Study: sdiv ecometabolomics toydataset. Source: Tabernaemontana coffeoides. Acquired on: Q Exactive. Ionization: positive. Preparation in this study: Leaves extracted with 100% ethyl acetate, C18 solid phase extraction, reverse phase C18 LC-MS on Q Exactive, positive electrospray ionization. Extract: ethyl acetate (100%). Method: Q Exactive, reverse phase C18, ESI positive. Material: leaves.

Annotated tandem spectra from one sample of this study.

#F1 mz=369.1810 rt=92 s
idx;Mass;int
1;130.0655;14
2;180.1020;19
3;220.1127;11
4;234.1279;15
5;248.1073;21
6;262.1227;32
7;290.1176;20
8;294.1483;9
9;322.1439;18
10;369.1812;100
C21H24N2O4, [M+H]+, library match (level 2). SMILES CC=C1C[N+](C)([O-])C2Cc3c([nH]c4ccccc34)C(=O)CC1C2C(=O)OC. Belongs to Alkaloids and derivatives > Vobasan alkaloids.
Fragment ions: 130.0655 = C9H8N+ indolylmethyl (quinolinium); 180.1020 = C10H14NO2+; 220.1127 = C16H14N+; 234.1279 = C17H16N+; 248.1073 = C17H14NO+; 262.1227 = C18H16NO+; 290.1176 = C19H16NO2+ (loss of C2H9NO2); 294.1483 = C19H20NO2+ (loss of C2H5NO2); 322.1439 = C20H20NO3+ (loss of CH5NO); 369.1812 = C21H25N2O4+ precursor

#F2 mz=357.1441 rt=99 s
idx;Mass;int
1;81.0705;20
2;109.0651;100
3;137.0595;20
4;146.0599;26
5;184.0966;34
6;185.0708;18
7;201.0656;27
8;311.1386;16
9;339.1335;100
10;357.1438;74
Ion C19H21N2O5+, likely [M+H]+ of C19H20N2O5; structure open.
Fragment ions: 81.0705 = C6H9+; 109.0651 = C7H9O+; 137.0595 = C8H9O2+; 146.0599 = C9H8NO+; 184.0966 = C9H14NO3+; 185.0708 = C11H9N2O+; 201.0656 = C11H9N2O2+; 311.1386 = C18H19N2O3+ (loss of CH2O2); 339.1335 = C19H19N2O4+ (loss of H2O); 357.1438 = C19H21N2O5+ precursor

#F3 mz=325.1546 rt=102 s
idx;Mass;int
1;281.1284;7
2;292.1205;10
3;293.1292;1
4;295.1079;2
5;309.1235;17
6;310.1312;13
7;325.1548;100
Ion C19H21N2O3+, likely [M+H]+ of C19H20N2O3; structure open.
Fragment ions: 281.1284 = C17H17N2O2+ (loss of C2H4O); 292.1205 = C18H16N2O2+•; 293.1292 = C18H17N2O2+ (loss of CH4O); 295.1079 = C17H15N2O3+ (loss of C2H6); 309.1235 = C18H17N2O3+ (loss of CH4); 310.1312 = C18H18N2O3+•; 325.1548 = C19H21N2O3+ precursor

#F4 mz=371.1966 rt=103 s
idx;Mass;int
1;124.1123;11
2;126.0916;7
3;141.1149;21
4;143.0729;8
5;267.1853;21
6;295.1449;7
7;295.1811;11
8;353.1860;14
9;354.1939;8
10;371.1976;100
Ion formula probably C21H27N2O4+.
Fragment ions: 124.1123 = C8H14N+; 126.0916 = C7H12NO+; 143.0729 = C10H9N+•; 267.1853 = C18H23N2+; 295.1449 = C18H19N2O2+ (loss of C3H8O2); 295.1811 = C19H23N2O+ (loss of C2H4O3); 353.1860 = C21H25N2O3+ (loss of H2O); 354.1939 = C21H26N2O3+•; 371.1976 = C21H27N2O4+ precursor

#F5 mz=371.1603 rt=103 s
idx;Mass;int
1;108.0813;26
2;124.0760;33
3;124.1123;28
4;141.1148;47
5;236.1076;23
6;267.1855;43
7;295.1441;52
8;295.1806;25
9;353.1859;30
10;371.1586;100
Ion formula probably C20H23N2O5+.
Fragment ions: 108.0813 = C7H10N+; 124.0760 = C7H10NO+; 124.1123 = C8H14N+; 236.1076 = C16H14NO+; 295.1441 = C18H19N2O2+ (loss of C2H4O3); 371.1586 = C20H23N2O5+ precursor

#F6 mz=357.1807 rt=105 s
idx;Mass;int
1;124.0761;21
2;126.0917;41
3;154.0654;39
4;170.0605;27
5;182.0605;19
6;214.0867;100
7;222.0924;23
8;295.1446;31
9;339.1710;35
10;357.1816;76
Level 2: vallesamine N-oxide | C20H24N2O4 | [M+H]+ | CC=C1C[N+]2([O-])CCC1C(CO)(C(=O)OC)c1[nH]c3ccccc3c1C2 Isomers are not excluded. Compound class: Vallesaman alkaloids.
Fragment ions: 124.0761 = C7H10NO+; 126.0917 = C7H12NO+; 154.0654 = C11H8N+; 170.0605 = C11H8NO+; 182.0605 = C12H8NO+; 214.0867 = C13H12NO2+; 222.0924 = C15H12NO+; 295.1446 = C18H19N2O2+ (loss of C2H6O2); 339.1710 = C20H23N2O3+ (loss of H2O); 357.1816 = C20H25N2O4+ precursor

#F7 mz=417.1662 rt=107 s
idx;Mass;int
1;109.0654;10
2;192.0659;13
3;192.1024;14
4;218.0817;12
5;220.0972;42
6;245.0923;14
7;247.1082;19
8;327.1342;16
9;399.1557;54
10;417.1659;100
Ion C21H25N2O7+, likely [M+H]+ of C21H24N2O7; structure open.
Fragment ions: 109.0654 = C7H9O+; 192.0659 = C10H10NO3+; 192.1024 = C11H14NO2+; 218.0817 = C12H12NO3+; 220.0972 = C12H14NO3+; 245.0923 = C13H13N2O3+; 247.1082 = C13H15N2O3+; 327.1342 = C18H19N2O4+ (loss of C3H6O3); 399.1557 = C21H23N2O6+ (loss of H2O); 417.1659 = C21H25N2O7+ precursor

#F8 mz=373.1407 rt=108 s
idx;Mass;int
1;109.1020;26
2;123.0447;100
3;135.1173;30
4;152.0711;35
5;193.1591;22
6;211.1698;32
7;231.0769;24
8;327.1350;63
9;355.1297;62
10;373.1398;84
Ion C19H21N2O6+, likely [M+H]+ of C19H20N2O6; structure open.
Fragment ions: 109.1020 = C8H13+; 123.0447 = C7H7O2+; 135.1173 = C10H15+; 152.0711 = C8H10NO2+; 231.0769 = C12H11N2O3+; 327.1350 = C18H19N2O4+ (loss of CH2O2); 355.1297 = C19H19N2O5+ (loss of H2O); 373.1398 = C19H21N2O6+ precursor

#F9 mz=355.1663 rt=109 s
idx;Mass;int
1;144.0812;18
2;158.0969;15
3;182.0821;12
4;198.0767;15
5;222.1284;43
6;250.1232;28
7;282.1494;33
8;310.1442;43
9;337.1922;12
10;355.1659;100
Ion formula probably C20H23N2O4+.
Fragment ions: 144.0812 = C10H10N+; 158.0969 = C11H12N+; 182.0821 = C9H12NO3+; 198.0767 = C9H12NO4+; 222.1284 = C16H16N+; 250.1232 = C17H16NO+; 282.1494 = C18H20NO2+ (loss of C2H3NO2); 310.1442 = C19H20NO3+ (loss of CH3NO); 355.1659 = C20H23N2O4+ precursor

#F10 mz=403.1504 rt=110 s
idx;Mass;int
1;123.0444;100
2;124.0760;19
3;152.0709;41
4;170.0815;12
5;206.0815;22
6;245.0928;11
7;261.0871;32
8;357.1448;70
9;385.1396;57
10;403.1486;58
Ion C20H23N2O7+, likely [M+H]+ of C20H22N2O7; structure open.
Fragment ions: 123.0444 = C7H7O2+; 124.0760 = C7H10NO+; 152.0709 = C8H10NO2+; 170.0815 = C8H12NO3+; 206.0815 = C11H12NO3+; 245.0928 = C13H13N2O3+; 261.0871 = C13H13N2O4+; 357.1448 = C19H21N2O5+ (loss of CH2O2); 385.1396 = C20H21N2O6+ (loss of H2O); 403.1486 = C20H23N2O7+ precursor

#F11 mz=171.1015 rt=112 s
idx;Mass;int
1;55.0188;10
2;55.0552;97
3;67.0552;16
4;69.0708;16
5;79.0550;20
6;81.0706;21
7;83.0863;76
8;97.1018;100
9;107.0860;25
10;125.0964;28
The ion is C9H15O3+. Class: Lactones.
Fragment ions: 55.0188 = C3H3O+; 55.0552 = C4H7+; 67.0552 = C5H7+; 69.0708 = C5H9+; 79.0550 = C6H7+ (loss of C3H8O3); 81.0706 = C6H9+ (loss of C3H6O3); 83.0863 = C6H11+ (loss of C3H4O3); 97.1018 = C7H13+ (loss of C2H2O3); 107.0860 = C8H11+ (loss of CH2O2 + H2O); 125.0964 = C8H13O+ (loss of CH2O2)

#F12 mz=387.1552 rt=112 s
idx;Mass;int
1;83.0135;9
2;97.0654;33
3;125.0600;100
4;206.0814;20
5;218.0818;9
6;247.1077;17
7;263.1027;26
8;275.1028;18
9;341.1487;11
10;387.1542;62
Ion C20H23N2O6+, likely [M+H]+ of C20H22N2O6; structure open.
Fragment ions: 83.0135 = C4H3O2+; 97.0654 = C6H9O+; 125.0600 = C7H9O2+; 206.0814 = C11H12NO3+; 218.0818 = C12H12NO3+; 247.1077 = C13H15N2O3+; 263.1027 = C13H15N2O4+; 275.1028 = C14H15N2O4+; 341.1487 = C19H21N2O4+ (loss of CH2O2); 387.1542 = C20H23N2O6+ precursor

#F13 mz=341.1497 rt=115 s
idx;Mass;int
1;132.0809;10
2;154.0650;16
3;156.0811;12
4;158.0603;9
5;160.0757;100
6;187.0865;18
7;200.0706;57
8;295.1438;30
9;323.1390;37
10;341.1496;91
Ion C19H21N2O4+, likely [M+H]+ of C19H20N2O4; structure open.
Fragment ions: 132.0809 = C9H10N+; 154.0650 = C11H8N+; 156.0811 = C11H10N+; 158.0603 = C10H8NO+; 160.0757 = C10H10NO+; 187.0865 = C11H11N2O+; 200.0706 = C12H10NO2+; 295.1438 = C18H19N2O2+ (loss of CH2O2); 323.1390 = C19H19N2O3+ (loss of H2O); 341.1496 = C19H21N2O4+ precursor

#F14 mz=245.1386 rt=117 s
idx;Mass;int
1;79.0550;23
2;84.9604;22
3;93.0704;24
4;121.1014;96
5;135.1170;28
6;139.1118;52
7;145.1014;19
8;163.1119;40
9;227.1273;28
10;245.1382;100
Ion C12H21O5+, likely [M+H]+ of C12H20O5; structure open.
Ranked candidates for C12H20O5 [M+H]+: Pandangolide 1a, CC1CCCCCC(O)C(=O)C(O)CC(=O)O1, p=0.09; 6-[5-(carboxymethyl)oxolan-2-yl]hexanoic acid, O=C(O)CCCCCC1CCC(CC(=O)O)O1, p=0.05; O=C(O)CCCCCCCC1OC(=O)CC1O, p=0.03; not listed, p=0.83
Fragment ions: 79.0550 = C6H7+; 93.0704 = C7H9+; 135.1170 = C10H15+; 139.1118 = C9H15O+; 145.1014 = C11H13+; 163.1119 = C11H15O+ (loss of CH6O4); 227.1273 = C12H19O4+ (loss of H2O); 245.1382 = C12H21O5+ precursor

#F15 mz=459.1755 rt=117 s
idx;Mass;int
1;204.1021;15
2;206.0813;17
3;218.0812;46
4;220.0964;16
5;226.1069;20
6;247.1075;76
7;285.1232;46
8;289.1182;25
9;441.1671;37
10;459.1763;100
Ion C23H27N2O8+, likely [M+H]+ of C23H26N2O8; structure open.
Fragment ions: 204.1021 = C12H14NO2+; 206.0813 = C11H12NO3+; 218.0812 = C12H12NO3+; 220.0964 = C12H14NO3+; 226.1069 = C11H16NO4+; 247.1075 = C13H15N2O3+; 285.1232 = C16H17N2O3+; 289.1182 = C15H17N2O4+; 441.1671 = C23H25N2O7+ (loss of H2O); 459.1763 = C23H27N2O8+ precursor

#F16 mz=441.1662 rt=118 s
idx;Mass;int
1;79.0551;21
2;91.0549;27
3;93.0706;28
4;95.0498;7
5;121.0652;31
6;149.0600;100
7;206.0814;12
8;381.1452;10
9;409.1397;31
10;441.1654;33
Ion C23H25N2O7+, likely [M+H]+ of C23H24N2O7; structure open.
Fragment ions: 79.0551 = C6H7+; 91.0549 = C7H7+; 93.0706 = C7H9+; 95.0498 = C6H7O+; 121.0652 = C8H9O+; 149.0600 = C9H9O2+; 206.0814 = C11H12NO3+; 381.1452 = C21H21N2O5+ (loss of C2H4O2); 409.1397 = C22H21N2O6+ (loss of CH4O); 441.1654 = C23H25N2O7+ precursor

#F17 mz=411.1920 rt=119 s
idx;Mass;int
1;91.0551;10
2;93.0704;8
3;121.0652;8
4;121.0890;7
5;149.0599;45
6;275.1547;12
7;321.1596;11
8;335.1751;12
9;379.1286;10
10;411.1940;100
Ion C23H27N2O5+, likely [M+H]+ of C23H26N2O5; structure open.
Ranked candidates for C23H26N2O5 [M+H]+: CC=C1C[N+]2([O-])CCC34C(=Nc5ccccc53)C2CC1C4(COC(C)=O)C(=O)OC, p=0.38; not listed, p=0.62
Fragment ions: 91.0551 = C7H7+; 93.0704 = C7H9+; 121.0652 = C8H9O+; 149.0599 = C9H9O2+; 275.1547 = C19H19N2+; 321.1596 = C20H21N2O2+ (loss of C3H6O3); 335.1751 = C21H23N2O2+ (loss of C2H4O3); 411.1940 = C23H27N2O5+ precursor

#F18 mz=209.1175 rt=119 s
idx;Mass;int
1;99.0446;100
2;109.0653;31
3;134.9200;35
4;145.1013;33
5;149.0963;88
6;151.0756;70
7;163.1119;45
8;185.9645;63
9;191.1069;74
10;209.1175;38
The ion is C12H17O3+.
Fragment ions: 99.0446 = C5H7O2+; 109.0653 = C7H9O+; 145.1013 = C11H13+ (loss of CH2O2 + H2O); 149.0963 = C10H13O+ (loss of C2H4O2); 151.0756 = C9H11O2+ (loss of C3H6O); 163.1119 = C11H15O+ (loss of CH2O2); 191.1069 = C12H15O2+ (loss of H2O); 209.1175 = C12H17O3+ precursor

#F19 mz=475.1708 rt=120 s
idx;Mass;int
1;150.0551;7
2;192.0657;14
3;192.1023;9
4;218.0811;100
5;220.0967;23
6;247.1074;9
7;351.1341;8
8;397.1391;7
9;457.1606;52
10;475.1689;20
Ion C23H27N2O9+, likely [M+H]+ of C23H26N2O9; structure open.
Fragment ions: 150.0551 = C8H8NO2+; 192.0657 = C10H10NO3+; 192.1023 = C11H14NO2+; 218.0811 = C12H12NO3+; 220.0967 = C12H14NO3+; 247.1074 = C13H15N2O3+; 351.1341 = C20H19N2O4+; 457.1606 = C23H25N2O8+ (loss of H2O); 475.1689 = C23H27N2O9+ precursor

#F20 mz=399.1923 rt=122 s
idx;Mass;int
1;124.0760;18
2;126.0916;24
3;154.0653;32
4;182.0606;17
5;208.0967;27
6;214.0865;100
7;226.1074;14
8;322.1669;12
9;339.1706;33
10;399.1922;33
Ion C22H27N2O5+, likely [M+H]+ of C22H26N2O5; structure open.
Ranked candidates for C22H26N2O5 [M+H]+: CC=C1C[N+]2([O-])CCC1C(COC(C)=O)(C(=O)OC)c1[nH]c3ccccc3c1C2 (in silico), p=0.14; not listed, p=0.86
Fragment ions: 124.0760 = C7H10NO+; 126.0916 = C7H12NO+; 154.0653 = C11H8N+; 182.0606 = C12H8NO+; 208.0967 = C11H14NO3+; 214.0865 = C13H12NO2+; 226.1074 = C11H16NO4+; 322.1669 = C17H24NO5+ (loss of C5H3N); 339.1706 = C20H23N2O3+ (loss of C2H4O2); 399.1922 = C22H27N2O5+ precursor

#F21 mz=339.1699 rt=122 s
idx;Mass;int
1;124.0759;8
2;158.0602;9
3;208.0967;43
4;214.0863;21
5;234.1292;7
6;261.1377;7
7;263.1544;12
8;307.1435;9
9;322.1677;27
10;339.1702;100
Ion C20H23N2O3+, likely [M+H]+ of C20H22N2O3; structure open.
Fragment ions: 124.0759 = C7H10NO+; 158.0602 = C10H8NO+; 208.0967 = C11H14NO3+; 214.0863 = C13H12NO2+; 234.1292 = C17H16N+; 261.1377 = C15H19NO3+•; 263.1544 = C18H19N2+ (loss of C2H4O3); 307.1435 = C19H19N2O2+ (loss of CH4O); 322.1677 = C20H22N2O2+•; 339.1702 = C20H23N2O3+ precursor

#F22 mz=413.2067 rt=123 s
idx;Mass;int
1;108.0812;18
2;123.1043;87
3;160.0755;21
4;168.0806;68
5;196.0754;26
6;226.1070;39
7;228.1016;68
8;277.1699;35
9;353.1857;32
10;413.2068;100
Ion C23H29N2O5+, likely [M+H]+ of C23H28N2O5; structure open.
Ranked candidates for C23H28N2O5 [M+H]+: CC=C1C[N+]2([O-])CCc3c([nH]c4ccccc34)C(COC(C)=O)(C(=O)OC)C1CC2 (in silico), p=0.12; not listed, p=0.88
Fragment ions: 108.0812 = C7H10N+; 160.0755 = C10H10NO+; 168.0806 = C12H10N+; 196.0754 = C13H10NO+; 226.1070 = C11H16NO4+; 228.1016 = C14H14NO2+; 277.1699 = C19H21N2+; 353.1857 = C21H25N2O3+ (loss of C2H4O2); 413.2068 = C23H29N2O5+ precursor

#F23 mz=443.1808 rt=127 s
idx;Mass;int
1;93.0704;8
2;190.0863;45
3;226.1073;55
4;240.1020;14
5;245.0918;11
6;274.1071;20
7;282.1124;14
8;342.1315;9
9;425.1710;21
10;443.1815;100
Ion C23H27N2O7+, likely [M+H]+ of C23H26N2O7; structure open.
Fragment ions: 93.0704 = C7H9+; 190.0863 = C11H12NO2+; 226.1073 = C11H16NO4+; 240.1020 = C15H14NO2+; 245.0918 = C13H13N2O3+; 274.1071 = C15H16NO4+; 282.1124 = C17H16NO3+; 425.1710 = C23H25N2O6+ (loss of H2O); 443.1815 = C23H27N2O7+ precursor

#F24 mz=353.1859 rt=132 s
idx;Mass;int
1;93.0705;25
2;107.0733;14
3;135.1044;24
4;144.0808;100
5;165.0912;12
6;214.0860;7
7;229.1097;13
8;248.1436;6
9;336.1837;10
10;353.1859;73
Ion C21H25N2O3+, likely [M+H]+ of C21H24N2O3; structure open.
Fragment ions: 93.0705 = C7H9+; 107.0733 = C7H9N+•; 135.1044 = C9H13N+•; 144.0808 = C10H10N+; 165.0912 = C10H13O2+; 214.0860 = C13H12NO2+; 229.1097 = C14H15NO2+•; 248.1436 = C18H18N+; 353.1859 = C21H25N2O3+ precursor

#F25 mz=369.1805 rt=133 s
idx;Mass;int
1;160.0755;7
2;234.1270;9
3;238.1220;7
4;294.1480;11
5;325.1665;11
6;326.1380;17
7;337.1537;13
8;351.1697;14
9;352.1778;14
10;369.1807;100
Ion C21H25N2O4+, likely [M+H]+ of C21H24N2O4; structure open.
Fragment ions: 160.0755 = C10H10NO+; 234.1270 = C14H18O3+•; 238.1220 = C16H16NO+; 325.1665 = C20H23NO3+•; 326.1380 = C19H20NO4+ (loss of C2H5N); 351.1697 = C21H23N2O3+ (loss of H2O); 352.1778 = C21H24N2O3+•; 369.1807 = C21H25N2O4+ precursor

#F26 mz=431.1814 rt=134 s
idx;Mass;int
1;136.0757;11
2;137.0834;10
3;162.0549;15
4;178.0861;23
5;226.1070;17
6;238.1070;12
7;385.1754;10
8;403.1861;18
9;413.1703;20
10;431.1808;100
The ion is C22H27N2O7+.
Fragment ions: 136.0757 = C8H10NO+; 137.0834 = C8H11NO+•; 162.0549 = C9H8NO2+; 178.0861 = C10H12NO2+; 226.1070 = C11H16NO4+; 238.1070 = C12H16NO4+; 385.1754 = C21H25N2O5+ (loss of CH2O2); 403.1861 = C21H27N2O6+ (loss of CO); 413.1703 = C22H25N2O6+ (loss of H2O); 431.1808 = C22H27N2O7+ precursor

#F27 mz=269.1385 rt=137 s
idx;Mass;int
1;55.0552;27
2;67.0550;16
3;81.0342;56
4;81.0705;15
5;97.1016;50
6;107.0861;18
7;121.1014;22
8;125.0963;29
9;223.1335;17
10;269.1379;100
The ion is C14H21O5+.
Fragment ions: 55.0552 = C4H7+; 67.0550 = C5H7+; 81.0342 = C5H5O+; 81.0705 = C6H9+; 97.1016 = C7H13+; 107.0861 = C8H11+; 125.0963 = C8H13O+; 223.1335 = C13H19O3+ (loss of CH2O2); 269.1379 = C14H21O5+ precursor

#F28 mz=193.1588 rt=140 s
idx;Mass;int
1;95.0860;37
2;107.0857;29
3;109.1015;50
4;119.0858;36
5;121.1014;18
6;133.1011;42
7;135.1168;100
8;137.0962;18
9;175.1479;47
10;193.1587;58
The ion is C13H21O+.
Fragment ions: 95.0860 = C7H11+ (loss of C6H10O); 107.0857 = C8H11+ (loss of C5H10O); 109.1015 = C8H13+ (loss of C5H8O); 119.0858 = C9H11+ (loss of C4H10O); 133.1011 = C10H13+ (loss of C3H8O); 135.1168 = C10H15+ (loss of C3H6O); 137.0962 = C9H13O+ (loss of C4H8); 175.1479 = C13H19+ (loss of H2O); 193.1587 = C13H21O+ precursor

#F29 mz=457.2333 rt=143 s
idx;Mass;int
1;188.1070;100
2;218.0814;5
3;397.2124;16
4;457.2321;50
Vindoline, C25H32N2O6, [M+H]+, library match (level 2). SMILES CCC12C=CCN3CCC4(c5ccc(OC)cc5N(C)C4C(O)(C(=O)OC)C1OC(C)=O)C32.
Fragment ions: 188.1070 = C12H14NO+; 397.2124 = C23H29N2O4+ (loss of C2H4O2); 457.2321 = C25H33N2O6+ precursor

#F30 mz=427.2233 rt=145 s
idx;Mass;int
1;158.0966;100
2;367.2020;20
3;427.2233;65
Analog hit: Vindoline | CCC12C=CCN3CCC4(c5ccc(OC)cc5N(C)C4C(O)(C(=O)OC)C1OC(C)=O)C32 | [M+H]+ | delta -30.0106 | -CH2O. That gives C24H30N2O5 ([M+H]+). The link is tentative.
Fragment ions: 158.0966 = C11H12N+; 367.2020 = C22H27N2O3+ (loss of C2H4O2); 427.2233 = C24H31N2O5+ precursor
